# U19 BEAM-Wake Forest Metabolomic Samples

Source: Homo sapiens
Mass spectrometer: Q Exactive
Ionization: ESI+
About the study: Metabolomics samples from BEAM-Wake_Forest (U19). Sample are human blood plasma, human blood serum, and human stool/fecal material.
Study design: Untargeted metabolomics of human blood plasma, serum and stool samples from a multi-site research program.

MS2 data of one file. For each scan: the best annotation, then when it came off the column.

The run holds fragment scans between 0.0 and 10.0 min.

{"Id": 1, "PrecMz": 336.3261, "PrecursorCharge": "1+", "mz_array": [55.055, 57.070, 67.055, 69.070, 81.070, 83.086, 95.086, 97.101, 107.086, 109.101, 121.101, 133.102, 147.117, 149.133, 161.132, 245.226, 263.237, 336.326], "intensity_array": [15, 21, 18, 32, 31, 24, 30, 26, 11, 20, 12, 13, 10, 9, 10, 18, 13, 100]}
Ion formula C22H42NO+; adduct and structure open. Estimated probability 0.99. Eluted at 7.4 min.
Annotated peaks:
  55.055: C4H7+
  57.070: C4H9+
  67.055: C5H7+
  69.070: C5H9+
  81.070: C6H9+
  83.086: C6H11+
  95.086: C7H11+
  97.101: C7H13+
  107.086: C8H11+
  109.101: C8H13+
  121.101: C9H13+
  133.102: C10H13+
  147.117: C11H15+
  149.133: C11H17+
  161.132: C12H17+
  263.237: C18H31O+ loss of C4H11N
  336.326: C22H42NO+ (precursor)

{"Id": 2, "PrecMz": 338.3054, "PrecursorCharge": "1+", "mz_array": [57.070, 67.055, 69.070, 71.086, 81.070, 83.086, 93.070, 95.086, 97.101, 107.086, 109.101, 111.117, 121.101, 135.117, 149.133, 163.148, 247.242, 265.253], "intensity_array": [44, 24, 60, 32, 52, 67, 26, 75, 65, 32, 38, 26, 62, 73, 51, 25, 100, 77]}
Ion formula C21H40NO2+; adduct and structure open. Estimated probability 0.92. Eluted at 7.7 min.
Annotated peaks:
  57.070: C4H9+
  67.055: C5H7+
  69.070: C5H9+
  71.086: C5H11+
  81.070: C6H9+
  83.086: C6H11+
  93.070: C7H9+
  95.086: C7H11+
  97.101: C7H13+
  107.086: C8H11+
  109.101: C8H13+
  111.117: C8H15+
  121.101: C9H13+
  135.117: C10H15+
  149.133: C11H17+
  163.148: C12H19+
  247.242: C18H31+ loss of C3H9NO2
  265.253: C18H33O+ loss of C3H7NO

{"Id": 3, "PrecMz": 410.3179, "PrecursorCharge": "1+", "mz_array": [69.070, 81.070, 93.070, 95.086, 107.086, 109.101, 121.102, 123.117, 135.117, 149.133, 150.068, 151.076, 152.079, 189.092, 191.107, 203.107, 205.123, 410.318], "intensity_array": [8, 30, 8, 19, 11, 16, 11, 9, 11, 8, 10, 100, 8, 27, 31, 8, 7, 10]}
Formula only (level 4): ion C28H42O2+; adduct uncertain. Eluted at 7.6 min.
Annotated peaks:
  69.070: C5H9+
  81.070: C6H9+
  93.070: C7H9+
  95.086: C7H11+
  107.086: C8H11+
  109.101: C8H13+
  121.102: C9H13+
  123.117: C9H15+
  135.117: C10H15+
  149.133: C11H17+
  151.076: C9H11O2+
  189.092: C12H13O2+
  191.107: C12H15O2+
  203.107: C13H15O2+
  205.123: C13H17O2+
  410.318: C28H42O2+ (precursor)

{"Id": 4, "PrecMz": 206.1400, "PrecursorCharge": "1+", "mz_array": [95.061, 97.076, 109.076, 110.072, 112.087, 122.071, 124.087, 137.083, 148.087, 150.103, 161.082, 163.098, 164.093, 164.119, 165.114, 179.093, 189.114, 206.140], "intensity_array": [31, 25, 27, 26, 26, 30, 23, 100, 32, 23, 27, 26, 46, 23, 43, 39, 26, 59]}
Best ion formula, uncertain: C10H16N5+. Estimated probability 0.68. Eluted at 7.6 min.
Annotated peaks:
  95.061: C5H7N2+
  97.076: C5H9N2+
  109.076: C6H9N2+ loss of C4H7N3
  110.072: C5H8N3+ loss of C5H8N2
  112.087: C5H10N3+ loss of C5H6N2
  122.071: C6H8N3+ loss of C4H8N2
  124.087: C6H10N3+ loss of C4H6N2
  137.083: C6H9N4+ loss of C4H7N
  148.087: C8H10N3+ loss of C2H6N2
  150.103: C8H12N3+ loss of C2H4N2
  161.082: C8H9N4+ loss of C2H7N
  163.098: C8H11N4+ loss of C2H5N
  164.093: C7H10N5+ loss of C3H6
  164.119: C9H14N3+ loss of CH2N2
  165.114: C8H13N4+ loss of C2H3N
  189.114: C10H13N4+ loss of NH3
  206.140: C10H16N5+ (precursor)

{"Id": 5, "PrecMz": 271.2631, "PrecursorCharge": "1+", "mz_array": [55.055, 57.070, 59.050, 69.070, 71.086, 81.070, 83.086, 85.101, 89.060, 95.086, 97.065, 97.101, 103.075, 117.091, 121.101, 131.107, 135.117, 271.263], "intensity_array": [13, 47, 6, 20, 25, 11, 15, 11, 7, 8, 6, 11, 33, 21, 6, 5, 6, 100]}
Ion formula C17H35O2+; adduct and structure open. Class: Fatty Acyls. Estimated probability 1.00. Eluted at 7.7 min.
Annotated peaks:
  55.055: C4H7+
  57.070: C4H9+
  59.050: C3H7O+
  69.070: C5H9+
  71.086: C5H11+
  81.070: C6H9+
  83.086: C6H11+
  85.101: C6H13+
  95.086: C7H11+
  97.065: C6H9O+
  97.101: C7H13+
  103.075: C5H11O2+
  117.091: C6H13O2+
  121.101: C9H13+
  131.107: C7H15O2+
  135.117: C10H15+
  271.263: C17H35O2+ (precursor)

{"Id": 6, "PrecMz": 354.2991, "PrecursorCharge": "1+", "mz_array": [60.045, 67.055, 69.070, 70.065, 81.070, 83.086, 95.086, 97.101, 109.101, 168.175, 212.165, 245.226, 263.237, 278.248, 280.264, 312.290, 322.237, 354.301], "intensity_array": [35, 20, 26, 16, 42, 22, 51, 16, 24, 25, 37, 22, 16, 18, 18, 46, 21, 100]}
Ion formula C21H40NO3+; adduct and structure open. Estimated probability 0.98. Eluted at 7.7 min.
Annotated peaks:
  60.045: C2H6NO+
  67.055: C5H7+
  69.070: C5H9+
  70.065: C4H8N+
  81.070: C6H9+
  83.086: C6H11+
  95.086: C7H11+
  97.101: C7H13+
  109.101: C8H13+
  168.175: C11H22N+
  212.165: C12H22NO2+
  245.226: C18H29+
  263.237: C18H31O+ loss of C3H9NO2
  278.248: C18H32NO+ loss of C3H8O2
  280.264: C18H34NO+ loss of C3H6O2
  312.290: C19H38NO2+ loss of C2H2O
  354.301: C21H40NO3+ (precursor)

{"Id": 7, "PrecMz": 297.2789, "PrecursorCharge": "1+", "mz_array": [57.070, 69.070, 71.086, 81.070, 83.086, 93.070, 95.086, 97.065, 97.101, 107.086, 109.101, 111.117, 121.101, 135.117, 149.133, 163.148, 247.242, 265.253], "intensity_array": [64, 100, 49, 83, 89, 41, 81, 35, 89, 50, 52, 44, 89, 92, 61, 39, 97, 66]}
Ion formula C19H37O2+; adduct and structure open. Class: Fatty Acyls. Estimated probability 1.00. Eluted at 7.7 min.
Annotated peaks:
  57.070: C4H9+
  69.070: C5H9+
  71.086: C5H11+
  81.070: C6H9+
  83.086: C6H11+
  93.070: C7H9+
  95.086: C7H11+
  97.065: C6H9O+
  97.101: C7H13+
  107.086: C8H11+
  109.101: C8H13+
  111.117: C8H15+
  121.101: C9H13+
  135.117: C10H15+
  149.133: C11H17+
  163.148: C12H19+
  247.242: C18H31+ loss of CH6O2
  265.253: C18H33O+ loss of CH4O

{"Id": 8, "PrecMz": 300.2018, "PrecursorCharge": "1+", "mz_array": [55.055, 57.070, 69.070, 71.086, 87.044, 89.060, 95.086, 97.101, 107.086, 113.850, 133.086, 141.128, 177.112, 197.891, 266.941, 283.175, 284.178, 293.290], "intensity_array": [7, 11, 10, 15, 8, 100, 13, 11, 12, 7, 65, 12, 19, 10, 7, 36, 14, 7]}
Ion formula C12H30NO7+; adduct and structure open. Estimated probability 0.94. Eluted at 8.9 min.
Structure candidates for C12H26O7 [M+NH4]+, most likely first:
  39% Hexaethylene glycol, OCCOCCOCCOCCOCCOCCO
  6% COC(COCCOCCOCC(OC)OC)OC
  55% none of these
Annotated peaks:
  55.055: C4H7+
  57.070: C4H9+
  69.070: C5H9+
  71.086: C5H11+
  87.044: C4H7O2+
  89.060: C4H9O2+
  95.086: C7H11+
  97.101: C7H13+
  107.086: C8H11+
  133.086: C6H13O3+
  141.128: C9H17O+
  283.175: C12H27O7+ loss of NH3

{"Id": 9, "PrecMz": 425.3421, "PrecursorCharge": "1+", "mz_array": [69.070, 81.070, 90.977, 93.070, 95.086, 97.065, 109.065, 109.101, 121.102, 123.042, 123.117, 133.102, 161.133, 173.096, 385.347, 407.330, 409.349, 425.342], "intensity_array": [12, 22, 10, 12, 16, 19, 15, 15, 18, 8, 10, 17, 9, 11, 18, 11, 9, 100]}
Ion formula C29H45O2+; adduct and structure open. Class: Steroids and steroid derivatives. Estimated probability 0.99. Eluted at 7.3 min.
Annotated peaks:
  69.070: C5H9+
  81.070: C6H9+
  93.070: C7H9+
  95.086: C7H11+
  97.065: C6H9O+
  109.065: C7H9O+
  109.101: C8H13+
  121.102: C9H13+
  123.117: C9H15+
  133.102: C10H13+
  161.133: C12H17+
  173.096: C12H13O+
  425.342: C29H45O2+ (precursor)
